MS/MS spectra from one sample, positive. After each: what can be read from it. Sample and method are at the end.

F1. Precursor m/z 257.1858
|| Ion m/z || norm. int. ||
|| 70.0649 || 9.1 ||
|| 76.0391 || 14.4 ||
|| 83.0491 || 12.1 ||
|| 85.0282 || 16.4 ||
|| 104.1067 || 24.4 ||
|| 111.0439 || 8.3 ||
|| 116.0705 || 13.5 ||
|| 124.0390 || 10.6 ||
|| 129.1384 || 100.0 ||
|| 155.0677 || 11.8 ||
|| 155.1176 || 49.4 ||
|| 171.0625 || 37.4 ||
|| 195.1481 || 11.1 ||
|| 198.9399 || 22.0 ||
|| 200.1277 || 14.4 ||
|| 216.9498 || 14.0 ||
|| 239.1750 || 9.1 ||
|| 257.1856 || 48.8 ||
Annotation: C13H25N2O3+; most likely C13H24N2O3 as [M+H]+. No structure assigned. Estimated probability 0.94. It comes off at 1.3 min.
Peak assignments: 70.0649: C4H8N+ loss of C9H17NO3; 76.0391: C2H6NO2+ loss of C11H19NO; 83.0491: C5H7O+ loss of C8H18N2O2; 85.0282: C4H5O2+ loss of C9H20N2O; 104.1067: C5H14NO+ loss of C8H11NO2; 111.0439: C6H7O2+ loss of C7H18N2O; 116.0705: C5H10NO2+ loss of C8H15NO; 124.0390: C6H6NO2+ loss of C7H19NO; 129.1384: C7H17N2+ loss of C6H8O3; 155.1176: C8H15N2O+ loss of C5H10O2; 195.1481: C11H19N2O+ loss of C2H6O2; 200.1277: C10H18NO3+ loss of C3H7N; 239.1750: C13H23N2O2+ loss of H2O; 257.1856: C13H25N2O3+ (precursor)

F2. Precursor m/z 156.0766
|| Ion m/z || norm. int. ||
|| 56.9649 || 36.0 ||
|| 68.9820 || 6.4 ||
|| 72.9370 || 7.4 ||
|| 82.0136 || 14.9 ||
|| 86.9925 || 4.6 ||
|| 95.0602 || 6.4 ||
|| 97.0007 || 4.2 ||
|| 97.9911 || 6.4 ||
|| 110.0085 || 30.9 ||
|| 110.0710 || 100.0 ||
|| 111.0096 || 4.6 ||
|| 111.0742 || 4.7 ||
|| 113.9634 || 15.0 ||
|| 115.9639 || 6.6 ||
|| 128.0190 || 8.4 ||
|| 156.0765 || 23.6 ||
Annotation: C6H10N3O2+; most likely C6H9N3O2 as [M+H]+. No structure assigned. Estimated probability 0.95. It comes off at 1.2 min.
Ranked candidates for C6H9N3O2 [M+H]+: histidine, NC(Cc1c[nH]cn1)C(=O)O, p=35%; Cc1ncc(N)n1CC(=O)O (in silico), p=6%; 3-Imidazolyl-alanine, NC(Cc1ncc[nH]1)C(=O)O, p=4%; none of these, p=55%
Peak assignments: 95.0602: C5H7N2+ loss of CH3NO2; 110.0710: C5H8N3+ loss of CH2O2; 156.0765: C6H10N3O2+ (precursor)

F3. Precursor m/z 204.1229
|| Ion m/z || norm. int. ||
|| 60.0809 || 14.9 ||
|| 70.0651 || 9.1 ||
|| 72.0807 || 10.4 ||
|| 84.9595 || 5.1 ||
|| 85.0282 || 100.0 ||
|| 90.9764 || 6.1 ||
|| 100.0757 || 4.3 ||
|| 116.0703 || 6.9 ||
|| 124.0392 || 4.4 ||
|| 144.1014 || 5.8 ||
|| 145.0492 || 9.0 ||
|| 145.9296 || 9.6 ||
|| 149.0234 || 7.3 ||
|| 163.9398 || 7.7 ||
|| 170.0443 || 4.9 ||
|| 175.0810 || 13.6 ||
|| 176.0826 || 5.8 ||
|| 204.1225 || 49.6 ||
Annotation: The ion is C9H18NO4+. Estimated probability 1.00. It comes off at 1.2 min.
Peak assignments: 60.0809: C3H10N+ loss of C6H8O4; 70.0651: C4H8N+ loss of C5H10O4; 72.0807: C4H10N+ loss of C5H8O4; 85.0282: C4H5O2+ loss of C5H13NO2; 100.0757: C5H10NO+ loss of C4H8O3; 116.0703: C5H10NO2+ loss of C4H8O2; 124.0392: C6H6NO2+ loss of C3H12O2; 144.1014: C7H14NO2+ loss of C2H4O2; 145.0492: C6H9O4+ loss of C3H9N; 204.1225: C9H18NO4+ (precursor)

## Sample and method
Listed for the study as a whole: Aspergillaceae sp., Meruliaceae sp.
Mass spectrometer: Q Exactive Plus
This injection: extract: ethanol swab extract; method: reverse phase LC-MS/MS, Q Exactive Plus; material: surface swab of wetted wood coupon (microbial growth)
Study: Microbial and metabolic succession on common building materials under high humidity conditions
